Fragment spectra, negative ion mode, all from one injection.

{"title": 1, "charge_state": "1-", "selected_ion_mz": 311.2226, "mass": [67.077, 218.978, 223.207, 267.196, 311.222], "rel": [336, 364, 591, 696, 999], "annotation": ["", "", "C15H27O- (C3H4O3 lost)", "C16H27O3- (C2H4O lost)", "C18H31O4- (precursor)"]}
ID: Ion formula C18H31O4-; adduct and structure open. Observed at 569 s. Energy setting: 30.

{"title": 2, "charge_state": "1-", "selected_ion_mz": 303.1810, "mass": [59.014, 72.967, 87.009, 233.903], "rel": [999, 264, 408, 294], "annotation": ["C2H3O2-", "", "C3H3O3-", ""]}
ID: Ion formula C15H27O6-; adduct and structure open. Observed at 569 s. Energy setting: 30.

{"title": 3, "charge_state": "1-", "selected_ion_mz": 273.1342, "mass": [57.035, 59.014, 73.029, 87.009, 97.066, 99.045, 113.061, 169.087, 213.077, 273.135], "rel": [217, 999, 107, 489, 119, 121, 163, 216, 800, 982], "annotation": ["C3H5O-", "C2H3O2-", "C3H5O2-", "C3H3O3-", "C6H9O-", "C5H7O2-", "C6H9O2-", "C9H13O3-", "C10H13O5- (C3H8O lost)", "C13H21O6- (precursor)"]}
ID: Ion formula C13H21O6-; adduct and structure open. Observed at 569 s. Energy setting: 30.

{"title": 4, "charge_state": "1-", "selected_ion_mz": 299.1497, "mass": [59.014, 87.009, 97.066, 299.150], "rel": [755, 999, 436, 918], "annotation": ["C2H3O2-", "C3H3O3-", "C6H9O-", "C15H23O6- (precursor)"]}
ID: Ion formula C15H23O6-; adduct and structure open. Observed at 570 s. Energy setting: 30.

{"title": 5, "charge_state": "1-", "selected_ion_mz": 259.1547, "mass": [59.014, 87.009, 99.045, 115.989, 166.927, 171.103, 259.157], "rel": [706, 999, 277, 149, 203, 161, 548], "annotation": ["C2H3O2-", "C3H3O3-", "C5H7O2-", "", "", "C9H15O3- (C4H8O2 lost)", "C13H23O5- (precursor)"]}
ID: Ion formula C13H23O5-; adduct and structure open. Observed at 570 s. Energy setting: 30.

{"title": 6, "charge_state": "1-", "selected_ion_mz": 343.1756, "mass": [57.035, 59.014, 92.969, 108.074, 175.951], "rel": [311, 999, 287, 276, 274], "annotation": ["C3H5O-", "C2H3O2-", "", "", ""]}
ID: Ion formula C17H27O7-; adduct and structure open. Observed at 570 s. Energy setting: 30.

{"title": 7, "charge_state": "1-", "selected_ion_mz": 357.1550, "mass": [59.014, 87.009, 113.060, 121.933, 138.059, 143.071], "rel": [999, 298, 280, 281, 240, 311], "annotation": ["C2H3O2-", "C3H3O3-", "C6H9O2-", "", "", "C7H11O3-"]}
ID: Ion formula C17H25O8-; adduct and structure open. Observed at 570 s. Energy setting: 30.

{"title": 8, "charge_state": "1-", "selected_ion_mz": 283.1548, "mass": [59.014, 83.050, 99.045, 193.083, 239.165, 239.197, 258.995, 283.157], "rel": [694, 999, 725, 497, 715, 600, 529, 762], "annotation": ["C2H3O2-", "C5H7O-", "C5H7O2-", "", "C14H23O3- (CO2 lost)", "", "", "C15H23O5- (precursor)"]}
ID: Ion formula C15H23O5-; adduct and structure open. Observed at 570 s. Energy setting: 30.

{"title": 9, "charge_state": "1-", "selected_ion_mz": 271.1911, "mass": [59.014, 183.103, 191.003, 206.893, 271.192], "rel": [568, 379, 402, 388, 999], "annotation": ["C2H3O2-", "C10H15O3- (C5H12O lost)", "", "", "C15H27O4- (precursor)"]}
ID: Ion formula C15H27O4-; adduct and structure open. Observed at 570 s. Energy setting: 30.

{"title": 10, "charge_state": "1-", "selected_ion_mz": 802.5593, "mass": [241.217, 253.219, 267.234, 279.233, 281.248, 736.192], "rel": [600, 555, 999, 522, 875, 377], "annotation": ["C15H29O2-", "", "C17H31O2-", "C18H31O2-", "C18H33O2-", ""]}
ID: Likely formula C41H78NO8P ([M+CH3COO]-, ion C43H81NO10P-). Class: Glycerophospholipids. Observed at 571 s. Energy setting: 30.

{"title": 11, "charge_state": "1-", "selected_ion_mz": 399.2384, "mass": [59.014, 84.974, 225.077, 253.950], "rel": [999, 359, 376, 428], "annotation": ["C2H3O2-", "", "C11H13O5-", ""]}
ID: Ion formula C21H35O7-; adduct and structure open. Observed at 571 s. Energy setting: 30.

{"title": 12, "charge_state": "1-", "selected_ion_mz": 257.1755, "mass": [59.014, 59.951, 87.008, 153.093, 155.071, 239.166], "rel": [999, 586, 719, 918, 671, 632], "annotation": ["C2H3O2-", "", "C3H3O3-", "C9H13O2-", "C8H11O3-", "C14H23O3- (H2O lost)"]}
ID: Ion formula C14H25O4-; adduct and structure open. Observed at 571 s. Energy setting: 30.

{"title": 13, "charge_state": "1-", "selected_ion_mz": 283.2640, "mass": [59.014, 83.050, 226.033, 239.165, 283.264], "rel": [7, 11, 6, 9, 999], "annotation": ["C2H3O2-", "C5H7O-", "", "", "C18H35O2- (precursor)"]}
ID: Ion formula C18H35O2-; adduct and structure open. May be an in-source fragment. Observed at 571 s. Energy setting: 30.

{"title": 14, "charge_state": "1-", "selected_ion_mz": 838.5588, "mass": [224.070, 255.233, 257.228, 301.217, 302.220, 480.311, 764.522], "rel": [47, 523, 149, 999, 76, 114, 242], "annotation": ["C7H15NO5P-", "C16H31O2-", "C19H29-", "C20H29O2-", "", "", "C43H75NO8P- (C3H6O2 lost)"]}
ID: Head-group and chain ions give phosphatidylcholine: PC 16:0_20:5, C44H78NO8P, [M+CH3COO]-. Observed at 571 s. Energy setting: 30.

{"title": 15, "charge_state": "1-", "selected_ion_mz": 748.4910, "mass": [140.012, 196.039, 203.181, 257.227, 267.233, 268.237, 301.217, 302.223, 464.279, 748.490], "rel": [96, 44, 43, 214, 731, 66, 999, 84, 118, 89], "annotation": ["C2H7NO4P-", "", "C15H23-", "C19H29-", "C17H31O2-", "", "C20H29O2-", "", "C22H43NO7P-", "C42H71NO8P- (precursor)"]}
ID: PE 17:1_20:5, C42H72NO8P, [M-H]-; phosphatidylethanolamine by its class-specific fragments. Double-bond positions are not determined. Observed at 571 s. Energy setting: 30.

{"title": 16, "charge_state": "1-", "selected_ion_mz": 259.1184, "mass": [59.014, 87.008, 99.037, 99.045, 143.072, 259.119], "rel": [400, 999, 162, 211, 150, 986], "annotation": ["C2H3O2-", "C3H3O3-", "", "C5H7O2-", "C7H11O3-", "C12H19O6- (precursor)"]}
ID: Ion formula C12H19O6-; adduct and structure open. Observed at 571 s. Energy setting: 30.

{"title": 17, "charge_state": "1-", "selected_ion_mz": 814.5591, "mass": [227.202, 251.202, 265.217, 267.233, 279.233, 281.250, 305.248, 492.311, 740.523, 741.519], "rel": [193, 214, 999, 349, 104, 97, 441, 55, 370, 48], "annotation": ["C14H27O2-", "C16H27O2-", "C17H29O2-", "C17H31O2-", "C18H31O2-", "", "C20H33O2-", "C24H47NO7P-", "C41H75NO8P- (C3H6O2 lost)", ""]}
ID: Lipid: PC 34:3 (C42H78NO8P, [M+CH3COO]-). Observed at 571 s. Energy setting: 30.

{"title": 18, "charge_state": "1-", "selected_ion_mz": 289.1290, "mass": [59.014, 67.892, 97.066, 113.061, 252.981], "rel": [999, 88, 122, 131, 85], "annotation": ["C2H3O2-", "", "C6H9O-", "C6H9O2-", ""]}
ID: Ion formula C13H21O7-; adduct and structure open. Observed at 571 s. Energy setting: 30.

{"title": 19, "charge_state": "1-", "selected_ion_mz": 257.1392, "mass": [59.014, 66.948, 87.009, 111.046, 153.092, 257.140], "rel": [408, 376, 516, 384, 664, 999], "annotation": ["C2H3O2-", "", "C3H3O3-", "", "C9H13O2-", "C13H21O5- (precursor)"]}
ID: Ion formula C13H21O5-; adduct and structure open. Observed at 571 s. Energy setting: 30.

{"title": 20, "charge_state": "1-", "selected_ion_mz": 253.2170, "mass": [166.802, 201.787, 209.154, 244.220, 253.217], "rel": [104, 122, 622, 100, 999], "annotation": ["", "", "C13H21O2- (C3H8 lost)", "", "C16H29O2- (precursor)"]}
ID: Ion formula C16H29O2-; adduct and structure open. May be an in-source fragment. Observed at 572 s. Energy setting: 30.

{"title": 21, "charge_state": "1-", "selected_ion_mz": 327.2538, "mass": [59.014, 101.024, 198.049, 309.244, 327.255], "rel": [460, 205, 194, 241, 999], "annotation": ["C2H3O2-", "C4H5O3-", "", "C19H33O3- (H2O lost)", "C19H35O4- (precursor)"]}
ID: Ion formula C19H35O4-; adduct and structure open. Observed at 572 s. Energy setting: 30.

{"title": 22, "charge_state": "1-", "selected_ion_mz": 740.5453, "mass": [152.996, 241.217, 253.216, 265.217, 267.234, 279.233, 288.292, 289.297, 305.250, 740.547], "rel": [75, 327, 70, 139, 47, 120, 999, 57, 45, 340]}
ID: No confident match or formula. Observed at 573 s. Energy setting: 30.

{"title": 23, "charge_state": "1-", "selected_ion_mz": 373.1864, "mass": [59.014, 87.009, 113.062, 128.077], "rel": [999, 249, 195, 184], "annotation": ["C2H3O2-", "C3H3O3-", "C6H9O2-", ""]}
ID: Ion formula C18H29O8-; adduct and structure open. Observed at 573 s. Energy setting: 30.

{"title": 24, "charge_state": "1-", "selected_ion_mz": 357.1915, "mass": [59.014, 87.009, 357.188], "rel": [999, 460, 377], "annotation": ["C2H3O2-", "C3H3O3-", "C18H29O7- (precursor)"]}
ID: Ion formula C18H29O7-; adduct and structure open. Observed at 573 s. Energy setting: 30.

{"title": 25, "charge_state": "1-", "selected_ion_mz": 273.0978, "mass": [59.014, 87.009, 113.061, 198.784, 213.077, 264.063, 273.099], "rel": [999, 453, 315, 186, 785, 208, 475], "annotation": ["C2H3O2-", "C3H3O3-", "C6H9O2-", "", "C10H13O5- (C2H4O2 lost)", "", "C12H17O7- (precursor)"]}
ID: Ion formula C12H17O7-; adduct and structure open. Observed at 573 s. Energy setting: 30.

{"title": 26, "charge_state": "1-", "selected_ion_mz": 299.1133, "mass": [59.014, 87.009, 237.187], "rel": [688, 999, 445], "annotation": ["C2H3O2-", "C3H3O3-", ""]}
ID: Ion formula C14H19O7-; adduct and structure open. Observed at 573 s. Energy setting: 30.

{"title": 27, "charge_state": "1-", "selected_ion_mz": 317.1603, "mass": [57.034, 59.014, 75.009, 87.009, 99.045, 127.041, 257.106, 257.140, 271.096], "rel": [484, 999, 252, 434, 889, 288, 360, 333, 275], "annotation": ["C3H5O-", "C2H3O2-", "C2H3O3-", "C3H3O3-", "C5H7O2-", "C6H7O3-", "", "C13H21O5- (C2H4O2 lost)", ""]}
ID: Ion formula C15H25O7-; adduct and structure open. Observed at 574 s. Energy setting: 30.

{"title": 28, "charge_state": "1-", "selected_ion_mz": 387.2018, "mass": [59.014, 73.029, 87.009, 157.972, 172.138, 232.142, 387.205], "rel": [999, 201, 179, 162, 205, 193, 332], "annotation": ["C2H3O2-", "C3H5O2-", "C3H3O3-", "", "", "", "C19H31O8- (precursor)"]}
ID: Ion formula C19H31O8-; adduct and structure open. Observed at 574 s. Energy setting: 30.

{"title": 29, "charge_state": "1-", "selected_ion_mz": 361.1862, "mass": [57.035, 59.014, 71.014, 269.792], "rel": [267, 999, 259, 210], "annotation": ["C3H5O-", "C2H3O2-", "C3H3O2-", ""]}
ID: Ion formula C17H29O8-; adduct and structure open. Observed at 574 s. Energy setting: 30.

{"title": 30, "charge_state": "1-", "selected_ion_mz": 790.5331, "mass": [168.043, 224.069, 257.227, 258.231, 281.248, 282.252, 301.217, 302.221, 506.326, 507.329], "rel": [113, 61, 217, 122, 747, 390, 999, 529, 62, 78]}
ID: Unknown. Observed at 575 s. Energy setting: 30.

{"title": 31, "charge_state": "1-", "selected_ion_mz": 259.1548, "mass": [50.981, 59.014, 73.029, 87.008, 99.044, 145.051, 226.070, 236.273, 259.153], "rel": [176, 661, 223, 999, 212, 179, 178, 167, 340], "annotation": ["", "C2H3O2-", "C3H5O2-", "C3H3O3-", "C5H7O2-", "C6H9O4-", "", "", "C13H23O5- (precursor)"]}
ID: Ion formula C13H23O5-; adduct and structure open. Observed at 576 s. Energy setting: 30.

{"title": 32, "charge_state": "1-", "selected_ion_mz": 311.2226, "mass": [61.978, 72.945, 206.795, 223.207, 267.197, 311.222], "rel": [250, 274, 294, 507, 522, 999], "annotation": ["", "", "", "C15H27O- (C3H4O3 lost)", "C16H27O3- (C2H4O lost)", "C18H31O4- (precursor)"]}
ID: Ion formula C18H31O4-; adduct and structure open. Observed at 576 s. Energy setting: 30.

{"title": 33, "charge_state": "1-", "selected_ion_mz": 345.1914, "mass": [59.014, 73.030, 87.008, 107.003, 234.983], "rel": [999, 163, 242, 160, 170], "annotation": ["C2H3O2-", "C3H5O2-", "C3H3O3-", "", ""]}
ID: Ion formula C17H29O7-; adduct and structure open. Observed at 576 s. Energy setting: 30.

{"title": 34, "charge_state": "1-", "selected_ion_mz": 864.5747, "mass": [168.043, 224.069, 257.227, 281.248, 301.217, 302.221, 506.325, 790.539, 791.542], "rel": [58, 40, 189, 638, 999, 60, 114, 276, 41], "annotation": ["C4H11NO4P-", "C7H15NO5P-", "C19H29-", "C18H33O2-", "C20H29O2-", "", "C25H49NO7P-", "C45H77NO8P- (C3H6O2 lost)", ""]}
ID: Lipid: PC 18:1_20:5 (C46H80NO8P, [M+CH3COO]-). Observed at 577 s. Energy setting: 30.

{"title": 35, "charge_state": "1-", "selected_ion_mz": 283.2640, "mass": [59.014, 81.034, 83.050, 132.930, 239.168, 239.202, 283.264], "rel": [10, 8, 9, 6, 6, 9, 999], "annotation": ["C2H3O2-", "C5H5O-", "C5H7O-", "", "", "C15H27O2- (C3H8 lost)", "C18H35O2- (precursor)"]}
ID: Ion formula C18H35O2-; adduct and structure open. May be an in-source fragment. Observed at 577 s. Energy setting: 30.

{"title": 36, "charge_state": "1-", "selected_ion_mz": 814.5591, "mass": [227.201, 251.202, 255.233, 265.217, 267.232, 277.218, 279.232, 281.248, 305.249, 740.523], "rel": [110, 328, 152, 999, 394, 232, 91, 110, 328, 450], "annotation": ["C14H27O2-", "C16H27O2-", "C16H31O2-", "C17H29O2-", "C17H31O2-", "C18H29O2-", "C18H31O2-", "C18H33O2-", "C20H33O2-", "C41H75NO8P- (C3H6O2 lost)"]}
ID: Level 3: PC 34:3 | C42H78NO8P | [M+CH3COO]-. Observed at 577 s. Energy setting: 30.

{"title": 37, "charge_state": "1-", "selected_ion_mz": 259.1184, "mass": [57.034, 59.014, 73.030, 78.946, 87.009, 99.045, 111.082, 143.072, 171.969, 259.120], "rel": [182, 491, 110, 95, 699, 164, 143, 188, 107, 999], "annotation": ["C3H5O-", "C2H3O2-", "C3H5O2-", "", "C3H3O3-", "C5H7O2-", "C7H11O-", "C7H11O3-", "", "C12H19O6- (precursor)"]}
ID: Ion formula C12H19O6-; adduct and structure open. Observed at 577 s. Energy setting: 30.

{"title": 38, "charge_state": "1-", "selected_ion_mz": 802.5591, "mass": [168.043, 241.217, 279.233, 280.236, 466.294, 728.523, 729.525], "rel": [43, 637, 999, 52, 47, 265, 47], "annotation": ["C4H11NO4P-", "C15H29O2-", "C18H31O2-", "", "C22H45NO7P-", "C40H75NO8P- (C3H6O2 lost)", ""]}
ID: [M+CH3COO]- of PC 15:0_18:2, C41H78NO8P (rule-based lipid annotation). Observed at 577 s. Energy setting: 30.

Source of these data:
Mass spectrometer: Thermo Orbitrap ID-X Tribrid
Method: negative mode lipidomics, C18
Run type: pooled QC
Sample: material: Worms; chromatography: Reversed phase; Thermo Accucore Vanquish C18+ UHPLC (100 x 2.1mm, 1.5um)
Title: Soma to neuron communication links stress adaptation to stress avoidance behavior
